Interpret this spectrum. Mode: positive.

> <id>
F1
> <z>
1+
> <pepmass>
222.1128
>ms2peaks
81.033 0.02 C5H5O+
120.878 0.03
122.054 0.02
126.055 0.02 C6H8NO2+
136.075 0.02 C8H10NO+
138.055 0.05 C7H8NO2+
144.065 0.02 C6H10NO3+
149.023 0.03 C8H5O3+
163.075 0.04 C10H11O2+
176.070 0.02 C10H10NO2+
176.105 0.03
178.122 0.01 C11H16NO+
180.983 0.02
194.117 0.03 C11H16NO2+
198.885 0.02
204.065 0.03
204.101 0.05 C12H14NO2+
222.112 1.00 precursor
Annotation: Composition C12H16NO3+; not identified further. Observed at 0.7 min.
Candidates for C12H15NO3 [M+H]+, with the chance of each: 0.10 Butylone, CCC(NC)C(=O)c1ccc2c(c1)OCO2; 0.90 not listed

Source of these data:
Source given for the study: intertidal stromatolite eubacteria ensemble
Acquired on: Q Exactive
Study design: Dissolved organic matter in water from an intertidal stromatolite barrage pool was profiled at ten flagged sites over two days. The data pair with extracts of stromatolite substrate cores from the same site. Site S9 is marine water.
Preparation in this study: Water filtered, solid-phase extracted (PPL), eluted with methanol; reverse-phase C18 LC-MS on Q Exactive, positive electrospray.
This injection: material: pool water (dissolved organic matter); site: S1; setting: stromatolite barrage pool; extract: methanol (100%); method: C18 reverse phase, positive ESI, Q Exactive
Data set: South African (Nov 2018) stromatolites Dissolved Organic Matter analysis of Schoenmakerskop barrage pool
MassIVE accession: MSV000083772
